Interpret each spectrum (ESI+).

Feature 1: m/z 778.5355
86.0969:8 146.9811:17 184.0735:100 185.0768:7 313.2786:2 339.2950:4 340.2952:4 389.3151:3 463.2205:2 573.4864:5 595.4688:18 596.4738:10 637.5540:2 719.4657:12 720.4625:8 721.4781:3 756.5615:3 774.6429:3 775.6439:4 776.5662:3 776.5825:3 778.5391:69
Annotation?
[M+H]+ of PC 36:6, C44H76NO8P. Estimated probability 0.96. Observed at 10.9 min.
Peak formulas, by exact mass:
- 86.0969 C5H12N+
- 184.0735 C5H15NO4P+
- 573.4864 C37H65O4+
- 595.4688 C32H68O7P+
- 719.4657 C41H68O8P+ (C3H9N lost)
- 720.4625 C40H67NO8P+ (C4H10 lost)
- 778.5391 C44H77NO8P+ (precursor)

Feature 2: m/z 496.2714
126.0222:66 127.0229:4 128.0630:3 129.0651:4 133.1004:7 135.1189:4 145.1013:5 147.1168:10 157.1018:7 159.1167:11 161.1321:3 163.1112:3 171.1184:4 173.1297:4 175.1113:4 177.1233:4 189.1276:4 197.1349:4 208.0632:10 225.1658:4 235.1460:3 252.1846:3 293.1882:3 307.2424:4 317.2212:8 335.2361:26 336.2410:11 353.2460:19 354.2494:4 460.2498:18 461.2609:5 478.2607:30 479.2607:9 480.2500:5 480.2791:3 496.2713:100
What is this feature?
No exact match. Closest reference: taurohyocholic acid, CC(CCC(=O)NCCS(=O)(=O)O)C1CCC2C3C(O)C(O)C4CC(O)CCC4(C)C3CCC12C ([M+H-H2O]+ 498.2884), shifted by -2.0157 (-H2). Ion formula C26H42NO6S+. The scaffold is a hypothesis. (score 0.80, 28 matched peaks). Observed at 5.6 min.
Peak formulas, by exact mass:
- 126.0222 C2H8NO3S+
- 133.1004 C10H13+
- 145.1013 C11H13+
- 147.1168 C11H15+
- 157.1018 C12H13+
- 159.1167 C12H15+
- 161.1321 C12H17+
- 175.1113 C12H15O+
- 189.1276 C13H17O+
- 208.0632 C7H14NO4S+
- 307.2424 C23H31+
- 335.2361 C24H31O+
- 353.2460 C24H33O2+
- 460.2498 C26H38NO4S+ (2 H2O lost)
- 478.2607 C26H40NO5S+ (H2O lost)
- 496.2713 C26H42NO6S+ (precursor)

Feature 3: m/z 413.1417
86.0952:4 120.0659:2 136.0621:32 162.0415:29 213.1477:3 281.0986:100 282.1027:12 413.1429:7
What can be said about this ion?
Neutral formula C15H20N6O8 ([M+H]+); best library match N6-Threonylcarbamoyladenosine, SMILES N(C(=O)NC(C(=O)O)C(C)O)c1ncnc2c1ncn2C1OC(CO)C(O)C1O. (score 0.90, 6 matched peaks). Observed at 3.7 min.
Peak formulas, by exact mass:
- 120.0659 C4H10NO3+ (piece *NC(C(=O)O)C(C)O)
- 136.0621 C5H6N5+ protonated adenine
- 162.0415 C6H4N5O+
- 413.1429 C15H21N6O8+ (precursor)

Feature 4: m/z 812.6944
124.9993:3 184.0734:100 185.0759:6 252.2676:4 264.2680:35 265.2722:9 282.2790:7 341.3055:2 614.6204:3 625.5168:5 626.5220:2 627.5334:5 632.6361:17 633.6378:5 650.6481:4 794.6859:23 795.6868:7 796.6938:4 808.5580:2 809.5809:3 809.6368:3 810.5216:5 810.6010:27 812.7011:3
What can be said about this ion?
[M+H]+ of HexCer 18:1;O2/24:0, C48H93NO8 (rule-based lipid annotation). Observed at 10.7 min.
Peak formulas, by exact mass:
- 252.2676 C17H34N+
- 264.2680 C18H34N+
- 282.2790 C18H36NO+
- 632.6361 C42H82NO2+
- 794.6859 C48H92NO7+ (H2O lost)
- 812.7011 C48H94NO8+ (precursor)

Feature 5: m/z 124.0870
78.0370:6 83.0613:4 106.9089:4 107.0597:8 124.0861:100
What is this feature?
Ion formula C6H10N3+; adduct and structure open. Estimated probability 1.00. Observed at 12.4 min.
Peak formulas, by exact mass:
- 83.0613 C4H7N2+ (C2H3N lost)
- 107.0597 C6H7N2+ (NH3 lost)
- 124.0861 C6H10N3+ (precursor)

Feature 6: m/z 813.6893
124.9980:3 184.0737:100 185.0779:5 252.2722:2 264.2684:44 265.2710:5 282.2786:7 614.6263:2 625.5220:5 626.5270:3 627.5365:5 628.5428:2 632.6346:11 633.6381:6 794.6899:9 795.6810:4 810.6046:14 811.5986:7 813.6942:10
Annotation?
Ion C47H94N2O6P+, likely [M+H]+ of C47H93N2O6P; structure open. Class: Sphingolipids. Estimated probability 0.94. Observed at 10.4 min.
Peak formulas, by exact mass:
- 184.0737 C5H15NO4P+
- 264.2684 C18H34N+
- 282.2786 C18H36NO+
- 632.6346 C42H82NO2+
- 813.6942 C47H94N2O6P+ (precursor)

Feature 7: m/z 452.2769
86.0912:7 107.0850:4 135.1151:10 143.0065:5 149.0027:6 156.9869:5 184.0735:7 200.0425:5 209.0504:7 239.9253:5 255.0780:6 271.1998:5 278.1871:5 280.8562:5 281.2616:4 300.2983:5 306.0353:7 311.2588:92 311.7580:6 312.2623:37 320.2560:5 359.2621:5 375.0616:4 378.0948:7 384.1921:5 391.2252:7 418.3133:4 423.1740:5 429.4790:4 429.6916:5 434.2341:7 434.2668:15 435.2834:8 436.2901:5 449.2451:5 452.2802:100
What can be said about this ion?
The ion is best explained as C21H43NO7P+. Observed at 7.9 min.
Peak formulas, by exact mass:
- 107.0850 C8H11+
- 184.0735 C5H15NO4P+
- 278.1871 C13H29NO3P+
- 311.2588 C19H35O3+
- 391.2252 C19H36O6P+ (C2H7NO lost)
- 434.2668 C21H41NO6P+ (H2O lost)
- 452.2802 C21H43NO7P+ (precursor)

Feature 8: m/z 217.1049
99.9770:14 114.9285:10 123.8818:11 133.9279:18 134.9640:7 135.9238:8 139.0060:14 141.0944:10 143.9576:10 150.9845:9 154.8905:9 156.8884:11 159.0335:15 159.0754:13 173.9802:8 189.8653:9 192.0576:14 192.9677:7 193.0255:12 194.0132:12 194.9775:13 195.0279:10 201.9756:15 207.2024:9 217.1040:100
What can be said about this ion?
Unknown. Observed at 7.7 min.

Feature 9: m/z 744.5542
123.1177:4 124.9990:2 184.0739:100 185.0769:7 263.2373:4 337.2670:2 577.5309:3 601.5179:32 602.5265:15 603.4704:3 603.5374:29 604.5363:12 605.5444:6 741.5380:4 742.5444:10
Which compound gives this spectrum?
Ion formula C41H79NO8P+; adduct and structure open. Estimated probability 0.99. Observed at 11.7 min.
Peak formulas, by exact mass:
- 184.0739 C5H15NO4P+
- 601.5179 C39H69O4+
- 602.5265 C35H73NO4P+
- 603.5374 C39H71O4+

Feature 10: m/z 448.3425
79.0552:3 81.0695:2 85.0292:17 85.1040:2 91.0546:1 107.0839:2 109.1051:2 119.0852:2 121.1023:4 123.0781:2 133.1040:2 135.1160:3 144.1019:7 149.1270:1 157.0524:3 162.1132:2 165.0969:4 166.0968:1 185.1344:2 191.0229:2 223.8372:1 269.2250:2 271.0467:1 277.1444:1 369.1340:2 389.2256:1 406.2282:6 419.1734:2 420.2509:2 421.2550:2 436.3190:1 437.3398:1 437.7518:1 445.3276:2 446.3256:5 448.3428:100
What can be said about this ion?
Ion formula C27H46NO4+; adduct and structure open. Estimated probability 0.98. Observed at 8.6 min.
Peak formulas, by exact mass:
- 79.0552 C6H7+
- 81.0695 C6H9+
- 85.0292 C4H5O2+
- 91.0546 C7H7+
- 119.0852 C9H11+
- 135.1160 C10H15+
- 144.1019 C7H14NO2+
- 157.0524 C10H7NO+•
- 162.1132 C7H16NO3+
- 277.1444 C16H21O4+
- 448.3428 C27H46NO4+ (precursor)

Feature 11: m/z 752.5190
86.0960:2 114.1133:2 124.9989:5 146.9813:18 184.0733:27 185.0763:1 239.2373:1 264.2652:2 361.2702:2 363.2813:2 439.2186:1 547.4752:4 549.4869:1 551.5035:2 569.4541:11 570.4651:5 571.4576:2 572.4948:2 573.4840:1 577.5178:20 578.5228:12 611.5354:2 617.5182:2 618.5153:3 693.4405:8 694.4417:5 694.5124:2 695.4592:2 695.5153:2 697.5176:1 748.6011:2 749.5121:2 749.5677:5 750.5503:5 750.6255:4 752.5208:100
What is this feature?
Ion formula C40H76NNaO8P+; adduct and structure open. Class: Glycerophospholipids. Estimated probability 0.91. Observed at 12.9 min.
Peak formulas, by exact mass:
- 86.0960 C5H12N+
- 146.9813 C2H5NaO4P+
- 239.2373 C16H31O+
- 264.2652 C16H35NNa+
- 361.2702 C21H38NaO3+
- 573.4840 C35H66NaO4+
- 611.5354 C39H72NaO3+
- 694.4417 C36H66NNaO8P+ (C4H10 lost)
- 694.5124 C38H74NNaO6P+ (C2H2O2 lost)
- 695.4592 C37H69NaO8P+ (C3H7N lost)
- 752.5208 C40H76NNaO8P+ (precursor)

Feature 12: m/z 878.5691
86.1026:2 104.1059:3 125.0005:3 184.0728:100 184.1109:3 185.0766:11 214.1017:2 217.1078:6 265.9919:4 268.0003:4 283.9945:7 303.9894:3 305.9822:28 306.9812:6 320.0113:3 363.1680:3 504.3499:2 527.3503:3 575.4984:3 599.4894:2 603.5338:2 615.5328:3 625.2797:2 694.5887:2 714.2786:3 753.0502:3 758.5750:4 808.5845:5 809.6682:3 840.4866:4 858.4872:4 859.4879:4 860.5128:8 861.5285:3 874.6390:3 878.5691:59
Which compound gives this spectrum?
Lipid: PC 44:12 (C52H80NO8P, [M+H]+). Observed at 12.4 min.
Peak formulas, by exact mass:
- 184.0728 C5H15NO4P+
- 217.1078 C10H17O5+
- 283.9945 C10H7NO7P+
- 878.5691 C52H81NO8P+ (precursor)

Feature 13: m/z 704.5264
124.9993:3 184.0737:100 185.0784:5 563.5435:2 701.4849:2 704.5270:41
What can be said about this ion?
Ion C38H75NO8P+, likely [M+H]+ of C38H74NO8P; structure open. Estimated probability 0.93. Observed at 12.7 min.
Peak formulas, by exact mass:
- 184.0737 C5H15NO4P+
- 704.5270 C38H75NO8P+ (precursor)

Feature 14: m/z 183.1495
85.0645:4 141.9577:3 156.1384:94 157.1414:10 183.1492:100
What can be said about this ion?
Ion C10H19N2O+, likely [M+H]+ of C10H18N2O; structure open. Estimated probability 0.99. Observed at 4.9 min.
Peak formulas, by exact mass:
- 156.1384 C9H18NO+ (HCN lost)
- 183.1492 C10H19N2O+ (precursor)

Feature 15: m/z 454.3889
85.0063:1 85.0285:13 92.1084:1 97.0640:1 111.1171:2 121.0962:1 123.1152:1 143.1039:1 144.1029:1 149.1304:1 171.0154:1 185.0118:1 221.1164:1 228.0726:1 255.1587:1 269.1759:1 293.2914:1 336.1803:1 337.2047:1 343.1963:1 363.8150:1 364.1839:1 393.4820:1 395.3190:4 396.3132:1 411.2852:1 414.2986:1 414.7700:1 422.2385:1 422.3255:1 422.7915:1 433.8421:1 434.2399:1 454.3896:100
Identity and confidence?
Ion formula C27H52NO4+; adduct and structure open. Estimated probability 0.98. Observed at 9.8 min.
Peak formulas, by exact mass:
- 85.0285 C4H5O2+
- 97.0640 C6H9O+
- 111.1171 C8H15+
- 144.1029 C7H14NO2+
- 221.1164 C13H17O3+
- 255.1587 C14H23O4+
- 269.1759 C15H25O4+
- 454.3896 C27H52NO4+ (precursor)

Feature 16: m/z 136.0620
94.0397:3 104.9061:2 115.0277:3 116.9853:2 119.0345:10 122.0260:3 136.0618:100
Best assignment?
Ion formula C5H6N5+; adduct and structure open. Estimated probability 1.00. Observed at 0.7 min.
Peak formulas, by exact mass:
- 94.0397 C4H4N3+ (CH2N2 lost)
- 119.0345 C5H3N4+ (NH3 lost)
- 136.0618 C5H6N5+ (precursor)

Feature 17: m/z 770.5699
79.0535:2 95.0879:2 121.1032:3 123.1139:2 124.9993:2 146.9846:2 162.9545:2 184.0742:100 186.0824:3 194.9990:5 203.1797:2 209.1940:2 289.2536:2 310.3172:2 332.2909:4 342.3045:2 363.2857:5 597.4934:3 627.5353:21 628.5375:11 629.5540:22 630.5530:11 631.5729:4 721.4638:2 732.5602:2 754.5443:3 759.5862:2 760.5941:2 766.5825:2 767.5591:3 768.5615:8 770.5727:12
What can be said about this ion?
Ion formula C43H81NO8P+; adduct and structure open. Estimated probability 1.00. Observed at 12.3 min.
Peak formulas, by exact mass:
- 184.0742 C5H15NO4P+
- 627.5353 C41H71O4+
- 770.5727 C43H81NO8P+ (precursor)

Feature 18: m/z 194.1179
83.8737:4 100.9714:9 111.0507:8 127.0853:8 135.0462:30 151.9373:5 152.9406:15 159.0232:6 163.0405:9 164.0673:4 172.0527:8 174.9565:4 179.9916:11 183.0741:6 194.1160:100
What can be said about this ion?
Not annotated. Observed at 9.7 min.

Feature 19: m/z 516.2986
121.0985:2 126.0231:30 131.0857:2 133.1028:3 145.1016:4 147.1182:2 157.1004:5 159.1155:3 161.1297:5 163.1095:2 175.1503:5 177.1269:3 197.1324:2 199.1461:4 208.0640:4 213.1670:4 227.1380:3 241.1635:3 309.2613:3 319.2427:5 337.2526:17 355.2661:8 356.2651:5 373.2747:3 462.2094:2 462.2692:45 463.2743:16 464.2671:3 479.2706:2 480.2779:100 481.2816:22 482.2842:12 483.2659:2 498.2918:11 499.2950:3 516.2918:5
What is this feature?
Ion formula C26H46NO7S+; adduct and structure open. Estimated probability 1.00. Observed at 5.3 min.
Peak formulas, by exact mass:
- 145.1016 C11H13+
- 157.1004 C12H13+
- 208.0640 C7H14NO4S+
- 213.1670 C13H25S+
- 319.2427 C24H31+
- 337.2526 C24H33O+
- 355.2661 C21H39O2S+
- 462.2692 C26H40NO4S+ (3 H2O lost)
- 480.2779 C26H42NO5S+ (2 H2O lost)

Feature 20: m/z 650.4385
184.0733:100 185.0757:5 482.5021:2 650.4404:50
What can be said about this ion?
Ion formula C33H65NO9P+; adduct and structure open. Class: Glycerophospholipids. Estimated probability 1.00. Observed at 9.7 min.
Peak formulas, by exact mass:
- 184.0733 C5H15NO4P+
- 650.4404 C33H65NO9P+ (precursor)

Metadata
Instrument: maXis
Study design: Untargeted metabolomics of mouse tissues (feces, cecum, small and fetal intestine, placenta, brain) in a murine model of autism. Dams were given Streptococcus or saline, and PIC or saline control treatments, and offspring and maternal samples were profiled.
This injection: run type: pooled QC
Project: CalTech murine model autism study
